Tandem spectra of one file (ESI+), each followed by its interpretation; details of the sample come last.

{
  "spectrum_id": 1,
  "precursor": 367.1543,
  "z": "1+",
  "ms2": {"195.029": [100, "C9H7O5+ (loss of C13H16)"], "177.018": [56, "C9H5O4+ (loss of C13H18O)"], "233.081": [49, "C13H13O4+ (loss of C9H10O)"], "311.091": [48, "C18H15O5+ (loss of C4H8)"], "109.029": [34, "C6H5O2+"], "135.081": 32, "81.034": [17, "C5H5O+"], "367.154": [16, "precursor"], "251.092": [12, "C13H15O5+ (loss of C9H8)"], "121.065": 8, "203.034": [4, "C11H7O4+ (loss of C11H16O)"], "105.070": 3, "149.023": [2, "C8H5O3+"], "53.039": 2}
}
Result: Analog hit: Monotesone B | CC(C)=CCc1c(O)c(CC=C(C)C)c2c(c1O)C(=O)CC(c1cc(O)cc(O)c1)O2 | [M+H]+ | delta -58.0419 | -C3H6O. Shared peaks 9, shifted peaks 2. Ion C22H23O5+, neutral C22H22O5. The scaffold is a hypothesis. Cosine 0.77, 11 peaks. CE 27.5.

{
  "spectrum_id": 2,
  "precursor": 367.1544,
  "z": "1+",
  "ms2": {"167.034": [100, "C8H7O4+"], "149.023": [90, "C8H5O3+"], "269.081": [50, "C16H13O4+ (loss of C6H10O)"], "367.154": [16, "precursor"], "147.044": [7, "C9H7O2+"], "247.097": [6, "C14H15O4+ (loss of C8H8O)"], "349.144": [5, "C22H21O4+ (loss of H2O)"], "131.013": 5, "65.039": [4, "C5H5+"], "229.087": [4, "C14H13O3+ (loss of C8H10O2)"], "121.029": 3, "93.034": 3, "339.121": 3}
}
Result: The ion is C22H23O5+. CE 27.5.

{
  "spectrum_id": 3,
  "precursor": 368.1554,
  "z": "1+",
  "ms2": {"143.070": [100, "C7H11O3+"], "189.076": [69, "C8H13O5+ (loss of C6H13NO5)"], "97.065": [48, "C6H9O+"], "83.050": [8, "C5H7O+"], "125.060": [8, "C7H9O2+"], "85.029": [6, "C4H5O2+"], "99.081": [5, "C6H11O+"], "147.044": [4, "C9H7O2+"], "119.049": 3, "69.071": 2, "79.055": 2, "91.055": 2, "120.081": 2, "127.039": 2}
}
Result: C14H26NO10+; most likely C14H22O10 as [M+NH4]+. No structure assigned. CE 27.5.

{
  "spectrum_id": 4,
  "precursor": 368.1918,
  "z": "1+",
  "ms2": {"85.029": [100, "C4H5O2+"], "127.039": [72, "C6H7O3+"], "105.019": [67, "C3H5O4+"], "87.008": [44, "C3H3O3+"], "69.034": [38, "C4H5O+"], "145.050": [34, "C6H9O4+"], "97.029": [29, "C5H5O2+"], "109.029": [27, "C6H5O2+"], "81.034": [23, "C5H5O+"], "231.050": 21, "159.029": [15, "C6H7O5+"], "99.045": [12, "C5H7O2+"], "55.019": [8, "C3H3O+"], "73.029": [7, "C3H5O2+"]}
}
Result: C15H30NO9+; most likely C15H26O9 as [M+NH4]+. No structure assigned. Class: Fatty Acyls. CE 27.5.
Chance of each structure for C15H26O9 [M+NH4]+: 0.18 CCCCCCOC1OC(COC(=O)CC(=O)O)C(O)C(O)C1O (in silico); 0.82 other

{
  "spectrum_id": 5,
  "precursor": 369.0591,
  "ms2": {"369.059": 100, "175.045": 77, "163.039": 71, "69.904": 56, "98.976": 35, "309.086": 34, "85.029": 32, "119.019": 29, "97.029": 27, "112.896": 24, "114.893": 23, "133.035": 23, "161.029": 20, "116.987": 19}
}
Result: Not annotated. CE 27.5.

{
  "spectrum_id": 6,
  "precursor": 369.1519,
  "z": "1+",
  "ms2": {"207.099": [100, "C10H16NaO3+ (loss of C6H10O5)"], "369.152": [39, "precursor"], "285.066": 19, "185.043": [12, "C6H10NaO5+ (loss of C10H16O3)"], "284.064": 7, "283.061": 6, "165.019": 4, "166.022": 3, "207.067": 2, "119.050": 2, "70.066": 2}
}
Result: C16H26NaO8+; most likely C16H26O8 as [M+Na]+. No structure assigned. CE 27.5.

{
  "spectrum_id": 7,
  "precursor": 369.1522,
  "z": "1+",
  "ms2": {"369.152": [100, "precursor"], "207.099": [2, "C10H16NaO3+ (loss of C6H10O5)"], "203.053": [1, "C6H12NaO6+ (loss of C10H14O2)"], "189.089": [1, "C10H14NaO2+ (loss of C6H12O6)"], "164.070": 1, "207.066": 1, "136.077": 1}
}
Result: C16H26NaO8+; most likely C16H26O8 as [M+Na]+. No structure assigned. CE 27.5.

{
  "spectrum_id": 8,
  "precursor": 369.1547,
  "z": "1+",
  "ms2": {"161.096": [100, "C11H13O+"], "105.070": [100, "C8H9+"], "133.101": [62, "C10H13+"], "69.034": [46, "C4H5O+"], "99.045": [45, "C5H7O2+"], "179.107": [38, "C11H15O2+ (loss of C7H10O6)"], "163.112": [26, "C11H15O+"], "93.071": [24, "C7H9+"], "91.055": [22, "C7H7+"], "189.091": [20, "C12H13O2+ (loss of C6H12O6)"], "127.039": [20, "C6H7O3+"], "71.050": [20, "C4H7O+"], "207.066": [17, "C11H11O4+ (loss of C7H14O4)"], "97.029": [17, "C5H5O2+"]}
}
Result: The ion is C18H25O8+. CE 27.5.

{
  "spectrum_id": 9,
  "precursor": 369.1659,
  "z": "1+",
  "ms2": {"208.097": [100, "C11H14NO3+ (loss of C6H11NO4)"], "319.129": [52, "C16H19N2O5+ (loss of CH6O2)"], "162.092": [30, "C10H12NO+"], "112.040": [27, "C5H6NO2+"], "180.102": [25, "C10H14NO2+ (loss of C7H11NO5)"], "190.086": [14, "C11H12NO2+ (loss of C6H13NO5)"], "301.119": [13, "C16H17N2O4+ (loss of CH8O3)"], "295.129": [10, "C14H19N2O5+ (loss of C3H6O2)"], "93.071": [7, "C7H9+"], "136.076": [6, "C8H10NO+"], "95.013": [6, "C5H3O2+"], "369.165": [5, "precursor"], "111.081": [5, "C7H11O+"], "91.055": [4, "C7H7+"]}
}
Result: C17H25N2O7+; most likely C17H24N2O7 as [M+H]+. No structure assigned. CE 27.5.

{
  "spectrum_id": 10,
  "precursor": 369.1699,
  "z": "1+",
  "ms2": {"193.050": [100, "C10H9O4+ (loss of C12H16O)"], "295.097": [91, "C18H15O4+ (loss of C4H10O)"], "313.107": [72, "C18H17O5+ (loss of C4H8)"], "161.060": [67, "C10H9O2+"], "211.060": [40, "C10H11O5+ (loss of C12H14)"], "91.055": [29, "C7H7+"], "231.102": [27, "C14H15O3+ (loss of C8H10O2)"], "119.049": [26, "C8H7O+"], "249.113": [26, "C14H17O4+ (loss of C8H8O)"], "175.039": [26, "C10H7O3+ (loss of C12H18O2)"], "369.171": [26, "precursor"], "133.065": [25, "C9H9O+"], "137.023": [20, "C7H5O3+"], "147.044": [19, "C9H7O2+"]}
}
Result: The ion is C22H25O5+. CE 27.5.

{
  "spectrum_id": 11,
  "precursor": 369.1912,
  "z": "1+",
  "ms2": {"207.138": [100, "C13H19O2+ (loss of C6H10O5)"], "177.055": [37, "C10H9O3+ (loss of C9H20O4)"], "189.128": [34, "C13H17O+ (loss of C6H12O6)"], "145.029": [25, "C9H5O2+"], "69.034": [24, "C4H5O+"], "369.191": [18, "precursor"], "163.112": [17, "C11H15O+"], "119.086": [15, "C9H11+"], "117.034": [11, "C8H5O+"], "105.070": [11, "C8H9+"], "137.096": [9, "C9H13O+"], "145.101": [9, "C11H13+"], "91.055": [8, "C7H7+"], "107.086": [8, "C8H11+"]}
}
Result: The ion is C19H29O7+. CE 27.5.

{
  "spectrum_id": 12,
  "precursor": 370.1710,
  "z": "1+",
  "ms2": {"57.071": [100, "C4H9+"], "159.102": [91, "C8H15O3+"], "177.112": [58, "C8H17O4+ (loss of C6H11NO6)"], "85.065": [27, "C5H9O+"], "141.018": [16, "C6H5O4+"], "149.096": [12, "C10H13O+"], "85.029": [12, "C4H5O2+"], "98.976": 11, "110.072": 10, "209.045": 8, "328.077": 8, "86.097": 7, "70.066": 6, "237.028": 6}
}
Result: C14H28NO10+; most likely C14H24O10 as [M+NH4]+. No structure assigned. CE 27.5.

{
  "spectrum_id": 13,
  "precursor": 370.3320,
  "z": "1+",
  "ms2": {"86.061": [100, "C4H8NO+"], "104.071": [67, "C4H10NO2+"], "91.055": [41, "C7H7+"], "352.321": [41, "C22H42NO2+ (loss of H2O)"], "58.066": [16, "C3H8N+"], "57.071": [15, "C4H9+"], "71.087": [10, "C5H11+"], "95.086": [10, "C7H11+"], "81.071": [8, "C6H9+"], "267.268": [6, "C18H35O+ (loss of C4H9NO2)"], "85.102": [5, "C6H13+"], "67.055": [5, "C5H7+"], "109.102": [5, "C8H13+"], "69.034": [5, "C4H5O+"]}
}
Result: C22H44NO3+; most likely C22H43NO3 as [M+H]+. No structure assigned. CE 27.5.
Chance of each structure for C22H43NO3 [M+H]+: 0.24 N-Stearoyl GABA, CCCCCCCCCCCCCCCCCC(=O)NCCCC(=O)O; 0.76 other

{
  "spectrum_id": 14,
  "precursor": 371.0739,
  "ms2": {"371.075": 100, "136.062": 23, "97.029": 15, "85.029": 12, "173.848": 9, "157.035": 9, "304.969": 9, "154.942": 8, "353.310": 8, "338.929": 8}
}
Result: Unassigned. CE 27.5.

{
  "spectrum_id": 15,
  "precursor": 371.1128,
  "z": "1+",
  "ms2": {"315.050": [100, "C16H11O7+ (loss of C4H8)"], "371.113": [61, "precursor"], "137.024": [14, "C7H5O3+"], "245.045": [8, "C13H9O5+ (loss of C7H10O2)"], "189.055": [6, "C11H9O3+ (loss of C9H10O4)"], "179.034": 4, "107.013": 3, "316.054": 2, "217.050": [2, "C12H9O4+ (loss of C8H10O3)"]}
}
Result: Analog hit: Noricaritin | CC(C)(O)CCc1c(O)cc(O)c2c(=O)c(O)c(-c3ccc(O)cc3)oc12 | [M+H-H2O]+ | delta +15.9949 | +O. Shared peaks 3, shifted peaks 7. Ion formula C20H19O7+. Probably an extra oxygen (hydroxylated or oxidized form); the site is not known. Treat the relationship as a lead only. CE 27.5.

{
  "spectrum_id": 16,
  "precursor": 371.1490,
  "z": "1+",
  "ms2": {"195.029": [100, "C9H7O5+ (loss of C12H16O)"], "315.086": [53, "C17H15O6+ (loss of C4H8)"], "213.039": [50, "C9H9O6+ (loss of C12H14)"], "198.016": 38, "180.005": 25, "83.050": 6, "167.034": [5, "C8H7O4+"], "251.091": [5, "C13H15O5+ (loss of C8H8O)"], "111.044": [4, "C6H7O2+"], "221.045": 2}
}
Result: Level 3: related to the [M+H]+ ion of isoxanthohumol, COc1cc(O)c(CC=C(C)C)c2c1C(=O)CC(c1ccc(O)cc1)O2, with +O (+15.9949 Da). 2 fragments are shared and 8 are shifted. That gives C21H22O6 ([M+H]+). Treat the relationship as a lead only. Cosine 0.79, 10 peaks. CE 27.5.

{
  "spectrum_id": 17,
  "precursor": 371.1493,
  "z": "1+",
  "ms2": {"199.024": [100, "C8H7O6+ (loss of C13H16)"], "181.013": [90, "C8H5O5+ (loss of C13H18O)"], "315.086": [69, "C17H15O6+ (loss of C4H8)"], "83.013": [34, "C4H3O2+"], "135.081": [17, "C9H11O+"], "371.149": [13, "precursor"], "68.998": [7, "C3HO2+"], "153.018": [6, "C7H5O4+"], "237.077": [5, "C12H13O5+ (loss of C9H10O)"], "121.065": [4, "C8H9O+"], "67.019": [4, "C4H3O+"], "207.029": [4, "C10H7O5+ (loss of C11H16O)"], "79.019": [3, "C5H3O+"], "107.013": 2}
}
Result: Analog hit: 5,7-dihydroxy-2-(4-methoxyphenyl)-6-(3-methylbut-2-enyl)-2,3-dihydrochromen-4-one | COc1ccc(C2CC(=O)c3c(cc(O)c(CC=C(C)C)c3O)O2)cc1 | [M+H]+ | delta +15.9949 | +O. 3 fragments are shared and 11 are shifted. So [M+H]+ of C21H22O6. The scaffold is a hypothesis. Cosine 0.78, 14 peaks. CE 27.5.

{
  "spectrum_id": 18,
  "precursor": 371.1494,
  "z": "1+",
  "ms2": {"165.018": [100, "C8H5O4+"], "299.092": [52, "C17H15O5+ (loss of C4H8O)"], "183.029": [49, "C8H7O5+ (loss of C13H16O)"], "237.076": [27, "C12H13O5+ (loss of C9H10O)"], "371.149": [25, "precursor"], "219.065": 15, "167.034": 11, "161.060": 8, "141.018": [5, "C6H5O4+"], "135.081": [5, "C9H11O+"], "191.034": [4, "C10H7O4+ (loss of C11H16O2)"], "121.065": [4, "C8H9O+"], "153.019": [4, "C7H5O4+"], "133.065": 3}
}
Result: Level 3: related to the [M+H]+ ion of 5,7-dihydroxy-2-(4-methoxyphenyl)-6-(3-methylbut-2-enyl)-2,3-dihydrochromen-4-one, COc1ccc(C2CC(=O)c3c(cc(O)c(CC=C(C)C)c3O)O2)cc1, with +O (+15.9949 Da). 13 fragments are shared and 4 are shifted. That gives C21H22O6 ([M+H]+). Treat the relationship as a lead only. CE 27.5.

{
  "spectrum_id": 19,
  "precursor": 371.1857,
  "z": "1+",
  "ms2": {"121.065": [100, "C8H9O+"], "315.123": [10, "C18H19O5+ (loss of C4H8)"], "207.066": 3, "91.055": 2}
}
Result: The ion is C22H27O5+. CE 27.5.

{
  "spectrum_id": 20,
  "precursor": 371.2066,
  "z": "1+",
  "ms2": {"133.101": [100, "C10H13+"], "95.086": [57, "C7H11+"], "191.143": [44, "C13H19O+ (loss of C6H12O6)"], "173.133": [29, "C13H17+ (loss of C6H14O7)"], "85.029": [16, "C4H5O2+"], "151.112": [13, "C10H15O+"], "97.065": [11, "C6H9O+"], "107.086": [9, "C8H11+"], "93.070": [9, "C7H9+"], "121.101": [9, "C9H13+"], "67.055": [8, "C5H7+"], "105.070": [8, "C8H9+"], "131.086": [8, "C10H11+"], "91.055": [8, "C7H7+"]}
}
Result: C19H31O7+; most likely C19H30O7 as [M+H]+. No structure assigned. Class: Prenol lipids. CE 27.5.

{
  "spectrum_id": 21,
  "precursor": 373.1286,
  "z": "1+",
  "ms2": {"153.055": [100, "C8H9O3+"], "161.060": [83, "C10H9O2+"], "221.045": [69, "C11H9O5+ (loss of C9H12O2)"], "197.008": [60, "C8H5O6+ (loss of C12H16O)"], "239.055": [52, "C11H11O6+ (loss of C9H10O)"], "257.066": [45, "C11H13O7+ (loss of C9H8)"], "97.065": [40, "C6H9O+"], "178.998": 39, "133.065": [28, "C9H9O+"], "373.129": [24, "precursor"], "107.050": [19, "C7H7O+"], "111.008": [17, "C5H3O3+"], "69.071": [17, "C5H9+"], "135.081": [17, "C9H11O+"]}
}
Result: C20H21O7+; most likely C20H20O7 as [M+H]+. No structure assigned. CE 27.5.

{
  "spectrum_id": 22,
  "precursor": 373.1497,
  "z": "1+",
  "ms2": {"235.097": [100, "C13H15O4+ (loss of C4H10O5)"], "211.097": [91, "C11H15O4+ (loss of C6H10O5)"], "277.108": [82, "C15H17O5+ (loss of C2H8O4)"], "253.108": [54, "C13H17O5+ (loss of C4H8O4)"], "289.107": [54, "C16H17O5+ (loss of CH8O4)"], "85.066": [47, "C5H9O+"], "217.087": 43, "223.096": [43, "C12H15O4+ (loss of C5H10O5)"], "85.029": [38, "C4H5O2+"], "205.086": [38, "C12H13O3+ (loss of C5H12O6)"], "201.055": [37, "C12H9O3+ (loss of C5H16O6)"], "301.107": [36, "C17H17O5+ (loss of H8O4)"], "147.044": [31, "C9H7O2+"], "271.096": [30, "C16H15O4+ (loss of CH10O5)"]}
}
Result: C17H25O9+; most likely C17H24O9 as [M+H]+. No structure assigned. CE 27.5.

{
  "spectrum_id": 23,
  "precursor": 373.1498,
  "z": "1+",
  "ms2": {"211.097": [100, "C11H15O4+ (loss of C6H10O5)"], "193.086": [38, "C11H13O3+ (loss of C6H12O6)"], "85.065": [33, "C5H9O+"], "123.044": [15, "C7H7O2+"], "127.076": [14, "C7H11O2+"], "67.055": [14, "C5H7+"], "109.065": [11, "C7H9O+"], "165.092": [7, "C10H13O2+"], "137.060": [6, "C8H9O2+"], "81.071": [5, "C6H9+"], "175.075": [5, "C11H11O2+ (loss of C6H14O7)"], "123.081": [4, "C8H11O+"], "155.034": [4, "C7H7O4+"], "175.149": [4, "C13H19+ (loss of C4H6O9)"]}
}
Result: C17H25O9+; most likely C17H24O9 as [M+H]+. No structure assigned. CE 27.5.

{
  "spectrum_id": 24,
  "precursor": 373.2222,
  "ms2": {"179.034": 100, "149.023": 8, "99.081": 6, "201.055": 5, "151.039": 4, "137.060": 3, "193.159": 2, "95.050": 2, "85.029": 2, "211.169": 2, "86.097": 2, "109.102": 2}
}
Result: No annotation. CE 27.5.

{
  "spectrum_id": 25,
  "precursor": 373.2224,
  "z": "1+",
  "ms2": {"175.148": [100, "C13H19+ (loss of C6H14O7)"], "133.101": [61, "C10H13+"], "119.086": [46, "C9H11+"], "95.086": [16, "C7H11+"], "105.070": [12, "C8H9+"], "135.117": [12, "C10H15+"], "85.029": [11, "C4H5O2+"], "193.159": [10, "C13H21O+ (loss of C6H12O6)"], "81.071": [10, "C6H9+"], "107.086": [10, "C8H11+"], "93.071": [9, "C7H9+"], "211.169": [5, "C13H23O2+ (loss of C6H10O5)"], "69.071": [4, "C5H9+"], "91.055": 4}
}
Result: C19H33O7+; most likely C19H32O7 as [M+H]+. No structure assigned. CE 27.5.

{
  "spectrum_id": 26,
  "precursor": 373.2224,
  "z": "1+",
  "ms2": {"99.081": [100, "C6H11O+"], "193.159": [83, "C13H21O+ (loss of C6H12O6)"], "109.102": [70, "C8H13+"], "211.169": [64, "C13H23O2+ (loss of C6H10O5)"], "137.096": [55, "C9H13O+"], "95.050": [37, "C6H7O+"], "85.029": [28, "C4H5O2+"], "155.107": [24, "C9H15O2+"], "95.086": [24, "C7H11+"], "67.055": [21, "C5H7+"], "81.071": [18, "C6H9+"], "83.050": [17, "C5H7O+"], "107.086": [14, "C8H11+"], "93.071": [14, "C7H9+"]}
}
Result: C19H33O7+; most likely C19H32O7 as [M+H]+. No structure assigned. CE 27.5.

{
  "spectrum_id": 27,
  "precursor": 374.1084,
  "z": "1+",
  "ms2": {"124.040": [100, "C6H6NO2+"], "198.076": [85, "C9H12NO4+ (loss of C6H8O6)"], "106.029": [19, "C6H4NO+"], "180.066": [17, "C9H10NO3+ (loss of C6H10O7)"], "85.029": [11, "C4H5O2+"], "141.018": [10, "C6H5O4+"], "147.044": [7, "C9H7O2+"], "73.029": [5, "C3H5O2+"], "113.024": [5, "C5H5O3+"], "95.014": [5, "C5H3O2+"], "78.035": [5, "C5H4N+"], "374.108": [4, "precursor"], "71.014": 4, "57.034": 3}
}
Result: The ion is C15H20NO10+. CE 27.5.

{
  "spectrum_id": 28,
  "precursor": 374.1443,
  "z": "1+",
  "ms2": {"91.055": [100, "C7H7+"], "127.039": [39, "C6H7O3+"], "97.029": [32, "C5H5O2+"], "86.097": 25, "145.050": [23, "C6H9O4+"], "69.034": [21, "C4H5O+"], "85.029": [20, "C4H5O2+"], "231.050": [17, "C9H11O7+ (loss of C7H13NO2)"], "81.034": [13, "C5H5O+"], "99.045": [12, "C5H7O2+"], "87.008": [12, "C3H3O3+"], "105.019": [10, "C3H5O4+"], "215.139": 9, "84.045": 7}
}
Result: The ion is C16H24NO9+. CE 27.5.

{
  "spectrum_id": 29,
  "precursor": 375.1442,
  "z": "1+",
  "ms2": {"123.044": [100, "C7H7O2+"], "69.071": [73, "C5H9+"], "271.060": [60, "C15H11O5+ (loss of C5H12O2)"], "189.055": [49, "C11H9O3+ (loss of C9H14O4)"], "167.034": [45, "C8H7O4+"], "339.123": [34, "C20H19O5+ (loss of 2 H2O)"], "289.070": [32, "C15H13O6+ (loss of C5H10O)"], "311.128": [25, "C19H19O4+ (loss of CH2O2 + H2O)"], "193.086": [21, "C11H13O3+ (loss of C9H10O4)"], "165.055": [20, "C9H9O3+"], "257.081": [20, "C15H13O4+ (loss of C5H10O3)"], "151.075": [18, "C9H11O2+"], "357.132": 18, "125.023": [18, "C6H5O3+"]}
}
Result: C20H23O7+; most likely C20H22O7 as [M+H]+. No structure assigned. CE 27.5.

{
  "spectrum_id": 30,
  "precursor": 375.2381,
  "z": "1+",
  "ms2": {"177.164": [100, "C13H21+ (loss of C6H14O7)"], "85.029": [79, "C4H5O2+"], "213.185": [45, "C13H25O2+ (loss of C6H10O5)"], "95.086": [44, "C7H11+"], "195.175": [43, "C13H23O+ (loss of C6H12O6)"], "69.071": [42, "C5H9+"], "121.102": [37, "C9H13+"], "69.034": [32, "C4H5O+"], "81.071": [28, "C6H9+"], "85.066": [27, "C5H9O+"], "107.086": [27, "C8H11+"], "99.081": [25, "C6H11O+"], "97.029": [24, "C5H5O2+"], "137.133": [24, "C10H17+"]}
}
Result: The ion is C19H35O7+. CE 27.5.

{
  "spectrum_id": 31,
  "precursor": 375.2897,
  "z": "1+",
  "ms2": {"55.055": [100, "C4H7+"], "275.201": [68, "C18H27O2+ (loss of C6H12O)"], "97.065": [56, "C6H9O+"], "83.086": [47, "C6H11+"], "105.070": [43, "C8H9+"], "81.071": [32, "C6H9+"], "91.055": [32, "C7H7+"], "55.019": [29, "C3H3O+"], "133.101": [28, "C10H13+"], "67.055": [26, "C5H7+"], "69.071": [23, "C5H9+"], "79.055": [20, "C6H7+"], "93.070": [20, "C7H9+"], "119.086": [19, "C9H11+"]}
}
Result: The ion is C24H39O3+. CE 27.5.

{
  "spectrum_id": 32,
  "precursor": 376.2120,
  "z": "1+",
  "ms2": {"120.081": [100, "C8H10N+"], "312.196": [15, "C20H26NO2+ (loss of CH2O2 + H2O)"], "166.086": [14, "C9H12NO2+"], "330.206": [9, "C20H28NO3+ (loss of CH2O2)"], "81.071": [6, "C6H9+"], "103.055": [6, "C8H7+"], "147.117": [5, "C11H15+"], "105.070": 3, "91.055": 3, "119.086": 3, "67.055": 3, "93.071": 3, "165.127": 3, "284.201": 2}
}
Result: C21H30NO5+; most likely C21H29NO5 as [M+H]+. No structure assigned. CE 27.5.

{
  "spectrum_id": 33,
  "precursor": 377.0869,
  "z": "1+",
  "ms2": {"377.087": [100, "precursor"], "347.040": [23, "C16H11O9+ (loss of C2H6)"], "362.063": [18, "C17H14O9+•"], "361.056": [16, "C17H13O9+ (loss of CH4)"], "316.022": [16, "C15H8O8+•"], "319.045": [6, "C15H11O8+ (loss of C3H6O)"], "318.037": [5, "C15H10O8+•"], "346.032": 5, "273.039": [4, "C14H9O6+ (loss of C4H8O3)"], "291.050": [4, "C14H11O7+ (loss of C4H6O2)"], "304.021": [4, "C14H8O8+•"], "245.045": [3, "C13H9O5+ (loss of C5H8O4)"], "270.052": [3, "C15H10O5+•"], "317.029": [3, "C15H9O8+ (loss of C3H8O)"]}
}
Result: C18H17O9+; most likely C18H16O9 as [M+H]+. No structure assigned. CE 27.5.
Chance of each structure for C18H16O9 [M+H]+: 0.08 COc1cc(-c2oc3c(OC)c(O)cc(O)c3c(=O)c2OC)cc(O)c1O (in silico); 0.05 Hibiscetin 3,7,4'-trimethyl ether, COc1cc(O)c2c(=O)c(OC)c(-c3cc(O)c(OC)c(O)c3)oc2c1O; 0.87 other

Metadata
Species named by the depositors: Rhynchosia volubilis
Mass spectrometer: Q Exactive
Dataset: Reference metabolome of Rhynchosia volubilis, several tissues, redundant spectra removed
